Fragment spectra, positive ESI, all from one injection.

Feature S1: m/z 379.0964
85.0286: 2.3
213.0133: 3.2
217.0434: 100.0 "C11H9N2OS+"
379.0963: 34.0 "C17H19N2O6S+ precursor"
Assignment: The ion is C17H19N2O6S+. Confidence 0.95. Eluted at 4.4 min. Energy setting: 30.
Candidates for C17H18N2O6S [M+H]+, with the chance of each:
Cc1cc(-c2ccco2)c(C#N)c(=S)n1C1OC(CO)C(O)C(O)C1O: 0.26
not listed: 0.74

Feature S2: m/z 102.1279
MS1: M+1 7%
56.0499: 1.8
58.0655: 7.9 "C3H8N+ (C3H8 lost)"
72.0810: 3.0 "C4H10N+ (C2H6 lost)"
74.0965: 17.8 "C4H12N+ (C2H4 lost)"
102.1279: 100.0 "C6H16N+ precursor"
Assignment: Ion C6H16N+, likely [M+H]+ of C6H15N; structure open. Class: Organonitrogen compounds. Confidence 0.92. Eluted at 4.4 min. Energy setting: 30.
Candidates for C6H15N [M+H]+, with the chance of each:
Triethylamine, CCN(CC)CC: 0.45
not listed: 0.55

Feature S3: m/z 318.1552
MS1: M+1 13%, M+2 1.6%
60.0447: 32.4
61.0288: 3.0
69.0338: 6.6 "C4H5O+"
71.0497: 1.4
73.0286: 3.2
81.0338: 2.0
85.0286: 100.0 "C4H5O2+"
91.0393: 9.2 "C3H7O3+"
97.0285: 18.4 "C5H5O2+"
99.0444: 2.9
109.0289: 3.1
121.0649: 94.9 "C8H9O+"
121.1019: 1.8
127.0392: 25.4 "C6H7O3+"
145.0497: 58.4 "C6H9O4+"
159.0819: 1.8
163.0609: 9.6 "C6H11O5+"
175.0750: 1.7
179.0703: 2.6
180.0873: 7.1 "C6H14NO5+"
187.0760: 20.2 "C12H11O2+"
205.0865: 15.1 "C12H13O3+"
214.1314: 7.3
229.0865: 8.0 "C14H13O3+ (H11NO4 lost)"
235.0984: 2.2
247.0974: 6.8 "C14H15O4+ (H9NO3 lost)"
265.1082: 7.2 "C14H17O5+ (2 H2O + NH3 lost)"
270.2794: 3.1
282.2806: 7.1
300.2907: 9.2
Assignment: The ion is C14H24NO7+. Class: Organooxygen compounds. Confidence 1.00. Eluted at 4.4 min. Energy setting: 30.

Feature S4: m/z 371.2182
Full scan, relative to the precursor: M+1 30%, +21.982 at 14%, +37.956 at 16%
69.0701: 1.8
81.0702: 3.2
83.0605: 1.1
84.0445: 14.6 "C4H6NO+"
99.0806: 1.3
100.0396: 4.0
101.0714: 4.5 "C4H9N2O+"
102.0551: 5.7 "C4H8NO2+"
107.0857: 1.5
109.0648: 1.0
113.0598: 1.3
118.0499: 19.9 "C4H8NO3+"
121.1014: 4.3 "C9H13+"
123.1168: 11.2 "C9H15+"
127.0755: 4.2 "C7H11O2+"
129.0554: 2.7
129.0658: 19.8 "C5H9N2O2+"
130.0500: 21.3 "C5H8NO3+"
137.1331: 1.2
138.0554: 6.5 "C7H8NO2+"
147.0765: 30.6 "C5H11N2O3+"
147.1168: 13.8 "C11H15+"
165.1277: 8.5 "C11H17O+"
166.0505: 6.6 "C8H8NO3+"
183.1383: 100.0 "C11H19O2+"
184.0611: 5.1 "C8H10NO4+"
201.0873: 1.5
211.0716: 1.7
212.0557: 5.0 "C9H10NO5+"
225.1492: 1.7
229.0818: 9.7 "C9H13N2O5+"
242.1756: 1.9
268.2640: 5.4
329.2094: 1.4
354.1932: 1.8
371.2208: 5.5 "C18H31N2O6+ precursor"
Assignment: Ion C18H31N2O6+, likely [M+H]+ of C18H30N2O6; structure open. Confidence 0.81. Eluted at 4.4 min. Energy setting: 30.

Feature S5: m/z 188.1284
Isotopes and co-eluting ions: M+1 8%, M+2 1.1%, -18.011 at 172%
55.0547: 2.8 "C4H7+"
67.0545: 3.9 "C5H7+"
79.0544: 5.6 "C6H7+"
81.0701: 1.6 "C6H9+"
82.0654: 1.2 "C5H8N+"
83.0855: 8.2 "C6H11+"
93.0701: 2.5 "C7H9+ (C2H9NO3 lost)"
97.1013: 17.2 "C7H13+ (C2H5NO3 lost)"
100.1116: 1.4
107.0856: 21.6 "C8H11+ (CH7NO3 lost)"
109.1018: 1.4 "C8H13+ (CH5NO3 lost)"
124.1122: 15.0 "C8H14N+ (CH2O2 + H2O lost)"
125.0963: 26.6 "C8H13O+ (CH5NO2 lost)"
135.0805: 18.9 "C9H11O+ (2 H2O + NH3 lost)"
140.0526: 1.1
142.1229: 36.7 "C8H16NO+ (CH2O2 lost)"
152.1075: 6.0 "C9H14NO+ (2 H2O lost)"
153.0912: 16.9 "C9H13O2+ (H2O + NH3 lost)"
170.1178: 100.0 "C9H16NO2+ (H2O lost)"
171.1021: 4.0 "C9H15O3+ (NH3 lost)"
171.1211: 1.0
188.1290: 3.9 "C9H18NO3+ precursor"
Assignment: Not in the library, but it fragments like Azelaic acid (O=C(O)CCCCCCCC(=O)O) offset by -0.9840 = +HN -O. Ion C9H18NO3+, neutral C9H17NO3. Treat the relationship as a lead only. Eluted at 4.4 min. Energy setting: 30.

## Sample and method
Organism: Arabidopsis thaliana
Mass spectrometer: Thermo Q Exactive HF hybrid Orbitrap
Material: plant tissue
Method: HILIC amide, positive mode
Data set: Arabidopsis Nit1 knockout metabolomics
